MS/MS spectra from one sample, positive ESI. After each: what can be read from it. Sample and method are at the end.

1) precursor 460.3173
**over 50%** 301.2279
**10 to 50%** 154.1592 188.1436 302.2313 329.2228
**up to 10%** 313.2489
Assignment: Composition C26H42N3O4+; not identified further. Class: Carboxylic acids and derivatives. RT 7.0 min.
Annotated peaks: 154.1592 C10H20N+ | 188.1436 C13H18N+ | 301.2279 C19H29N2O+ | 313.2489 C17H33N2O3+ | 329.2228 C20H29N2O2+

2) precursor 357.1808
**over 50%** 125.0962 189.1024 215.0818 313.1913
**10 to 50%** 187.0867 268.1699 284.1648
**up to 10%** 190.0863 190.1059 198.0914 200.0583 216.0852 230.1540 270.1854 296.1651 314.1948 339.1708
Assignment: C20H25N2O4+; most likely C20H24N2O4 as [M+H]+. No structure assigned. RT 5.8 min.
Annotated peaks: 125.0962 C8H13O+ | 187.0867 C11H11N2O+ | 189.1024 C11H13N2O+ | 190.0863 C11H12NO2+ | 198.0914 C13H12NO+ | 215.0818 C12H11N2O2+ | 230.1540 C15H20NO+ | 268.1699 C18H22NO+ (loss of C2H3NO3) | 270.1854 C18H24NO+ (loss of C2HNO3) | 284.1648 C18H22NO2+ (loss of C2H3NO2) | 296.1651 C19H22NO2+ (loss of CH3NO2) | 313.1913 C19H25N2O2+ (loss of CO2) | 339.1708 C20H23N2O3+ (loss of H2O)

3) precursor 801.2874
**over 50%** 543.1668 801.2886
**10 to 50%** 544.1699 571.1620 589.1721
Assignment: No confident match or formula. RT 5.5 min.

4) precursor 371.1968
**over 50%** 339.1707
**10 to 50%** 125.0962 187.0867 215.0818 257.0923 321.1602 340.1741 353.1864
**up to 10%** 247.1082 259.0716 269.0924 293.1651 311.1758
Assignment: C21H27N2O4+; most likely C21H26N2O4 as [M+H]+. No structure assigned. RT 6.7 min.
Annotated peaks: 125.0962 C8H13O+ | 187.0867 C11H11N2O+ | 215.0818 C12H11N2O2+ | 247.1082 C13H15N2O3+ | 257.0923 C14H13N2O3+ | 259.0716 C13H11N2O4+ | 269.0924 C15H13N2O3+ | 293.1651 C19H21N2O+ (loss of C2H6O3) | 311.1758 C19H23N2O2+ (loss of C2H4O2) | 321.1602 C20H21N2O2+ (loss of CH6O2) | 339.1707 C20H23N2O3+ (loss of CH4O) | 353.1864 C21H25N2O3+ (loss of H2O)

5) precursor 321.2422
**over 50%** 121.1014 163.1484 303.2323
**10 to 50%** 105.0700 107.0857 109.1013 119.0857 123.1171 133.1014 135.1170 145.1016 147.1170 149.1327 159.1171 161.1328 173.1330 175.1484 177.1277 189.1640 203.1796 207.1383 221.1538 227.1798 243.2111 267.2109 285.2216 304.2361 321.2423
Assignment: Level 3: related to the [M+H]+ ion of 4-hydroxy-6-[2-(2-methyl-1,2,4a,5,6,7,8,8a-octahydronaphthalen-1-yl)ethyl]oxan-2-one, CC1C=CC2CCCCC2C1CCC1CC(O)CC(=O)O1, with +C2H4 (+28.0313 Da). So [M+H]+ of C20H32O3. The link is tentative. RT 7.5 min.
Annotated peaks: 105.0700 C8H9+ | 107.0857 C8H11+ | 109.1013 C8H13+ | 119.0857 C9H11+ | 121.1014 C9H13+ | 123.1171 C9H15+ | 133.1014 C10H13+ | 135.1170 C10H15+ | 145.1016 C11H13+ | 147.1170 C11H15+ | 149.1327 C11H17+ | 159.1171 C12H15+ | 161.1328 C12H17+ | 163.1484 C12H19+ | 173.1330 C13H17+ | 175.1484 C13H19+ | 189.1640 C14H21+ | 203.1796 C15H23+ | 207.1383 C13H19O2+ | 221.1538 C14H21O2+ | 243.2111 C18H27+ (loss of C2H6O3) | 267.2109 C20H27+ (loss of 3 H2O) | 285.2216 C20H29O+ (loss of 2 H2O) | 303.2323 C20H31O2+ (loss of H2O) | 321.2423 precursor

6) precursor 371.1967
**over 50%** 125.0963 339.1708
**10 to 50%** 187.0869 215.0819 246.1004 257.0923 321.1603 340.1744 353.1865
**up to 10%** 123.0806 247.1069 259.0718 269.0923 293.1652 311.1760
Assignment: C21H27N2O4+; most likely C21H26N2O4 as [M+H]+. No structure assigned. RT 7.2 min.
Annotated peaks: 123.0806 C8H11O+ | 125.0963 C8H13O+ | 187.0869 C11H11N2O+ | 215.0819 C12H11N2O2+ | 246.1004 C13H14N2O3+• | 257.0923 C14H13N2O3+ | 259.0718 C13H11N2O4+ | 269.0923 C15H13N2O3+ | 293.1652 C19H21N2O+ (loss of C2H6O3) | 311.1760 C19H23N2O2+ (loss of C2H4O2) | 321.1603 C20H21N2O2+ (loss of CH6O2) | 339.1708 C20H23N2O3+ (loss of CH4O) | 353.1865 C21H25N2O3+ (loss of H2O)

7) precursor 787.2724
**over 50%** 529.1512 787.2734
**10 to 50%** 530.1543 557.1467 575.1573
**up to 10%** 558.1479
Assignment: No annotation. RT 5.2 min.

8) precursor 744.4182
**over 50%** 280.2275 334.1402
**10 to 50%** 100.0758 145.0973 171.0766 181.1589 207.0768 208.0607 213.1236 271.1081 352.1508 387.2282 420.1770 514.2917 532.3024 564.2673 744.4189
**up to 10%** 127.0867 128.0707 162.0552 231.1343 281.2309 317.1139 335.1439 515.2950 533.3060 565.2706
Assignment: C38H58N5O10+; most likely C38H57N5O10 as [M+H]+. No structure assigned. Class: Peptidomimetics. RT 7.6 min.
Structure candidates for C38H57N5O10 [M+H]+, most likely first: 0.10 CCCCCCCCCC=CC(=O)N(O)CCCCC(NC(=O)C1COC(c2ccccc2O)=N1)C(=O)OC(C)CC(=O)NC1CCCCN(O)C1=O (in silico) | 0.90 something else
Annotated peaks: 100.0758 C5H10NO+ | 127.0867 C6H11N2O+ | 128.0707 C6H10NO2+ | 145.0973 C6H13N2O2+ | 162.0552 C9H8NO2+ | 171.0766 C7H11N2O3+ | 181.1589 C12H21O+ | 207.0768 C10H11N2O3+ | 208.0607 C10H10NO4+ | 213.1236 C10H17N2O3+ | 231.1343 C10H19N2O4+ | 271.1081 C15H15N2O3+ | 280.2275 C17H30NO2+ | 317.1139 C16H17N2O5+ | 334.1402 C16H20N3O5+ | 352.1508 C16H22N3O6+ | 387.2282 C22H31N2O4+ | 420.1770 C20H26N3O7+ | 514.2917 C28H40N3O6+ | 532.3024 C28H42N3O7+ | 564.2673 C26H38N5O9+ | 744.4189 precursor

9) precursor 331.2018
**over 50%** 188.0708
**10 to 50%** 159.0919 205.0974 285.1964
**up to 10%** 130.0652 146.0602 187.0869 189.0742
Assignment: Putatively Trp-C8:0 (C19H26N2O3, [M+H]+): O=C(O)C(Cc1c[nH]c2ccccc12)NC(=O)CCCCCCC. RT 6.2 min.
Annotated peaks: 130.0652 C9H8N+ indolylmethyl (quinolinium) | 146.0602 C9H8NO+ | 159.0919 C10H11N2+ tryptophan immonium | 187.0869 C11H11N2O+ | 188.0708 C11H10NO2+ (*C(Cc1c[nH]c2ccccc12)C(=O)O) | 205.0974 C11H13N2O2+ (*NC(Cc1c[nH]c2ccccc12)C(=O)O) | 285.1964 C18H25N2O+ (loss of CH2O2)

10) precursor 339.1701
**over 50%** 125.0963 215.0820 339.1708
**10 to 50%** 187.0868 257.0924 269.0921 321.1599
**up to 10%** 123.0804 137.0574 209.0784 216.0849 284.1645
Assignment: Composition C20H23N2O3+; not identified further. RT 6.7 min.
Annotated peaks: 123.0804 C8H11O+ | 125.0963 C8H13O+ | 187.0868 C11H11N2O+ | 215.0820 C12H11N2O2+ | 257.0924 C14H13N2O3+ (loss of C6H10) | 269.0921 C15H13N2O3+ (loss of C5H10) | 284.1645 C18H22NO2+ (loss of C2HNO) | 321.1599 C20H21N2O2+ (loss of H2O) | 339.1708 precursor

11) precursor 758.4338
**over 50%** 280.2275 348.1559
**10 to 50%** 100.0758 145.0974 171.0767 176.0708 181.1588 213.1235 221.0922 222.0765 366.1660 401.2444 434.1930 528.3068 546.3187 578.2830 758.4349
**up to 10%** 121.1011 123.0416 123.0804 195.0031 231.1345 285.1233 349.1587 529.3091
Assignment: C39H60N5O10+; most likely C39H59N5O10 as [M+H]+. No structure assigned. RT 7.8 min.
Structure candidates for C39H59N5O10 [M+H]+, most likely first: 0.17 CCCCCCCCCC=CC(=O)N(O)CCCCC(NC(=O)C1(C)COC(c2ccccc2O)=N1)C(=O)OC(C)CC(=O)NC1CCCCN(O)C1=O (in silico) | 0.03 CCCCCCCCCC=CC(=O)N(O)CCCCC(NC(=O)C1N=C(c2ccccc2O)OC1C)C(=O)OC(C)CC(=O)NC1CCCCN(O)C1=O (in silico) | 0.80 something else
Annotated peaks: 100.0758 C5H10NO+ | 121.1011 C9H13+ | 123.0804 C8H11O+ | 145.0974 C6H13N2O2+ | 171.0767 C7H11N2O3+ | 176.0708 C10H10NO2+ | 181.1588 C12H21O+ | 213.1235 C10H17N2O3+ | 221.0922 C11H13N2O3+ | 222.0765 C11H12NO4+ | 231.1345 C10H19N2O4+ | 280.2275 C17H30NO2+ | 285.1233 C16H17N2O3+ | 348.1559 C17H22N3O5+ | 366.1660 C17H24N3O6+ | 401.2444 C23H33N2O4+ | 434.1930 C21H28N3O7+ | 528.3068 C29H42N3O6+ | 546.3187 C29H44N3O7+ | 578.2830 C27H40N5O9+ | 758.4349 precursor

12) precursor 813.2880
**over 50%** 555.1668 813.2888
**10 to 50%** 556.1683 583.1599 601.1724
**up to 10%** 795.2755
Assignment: Not annotated. RT 5.9 min.

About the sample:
Species: Mycobacterium sp. OK887
MS platform: Q Exactive
Extract: methanol-water (1:1)
Method: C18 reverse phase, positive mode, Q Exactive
Medium: R2A
Material: culture supernatant
Strain: Mycobacterium sp. OK887
Dataset: Populus trees 153 microbial isolates
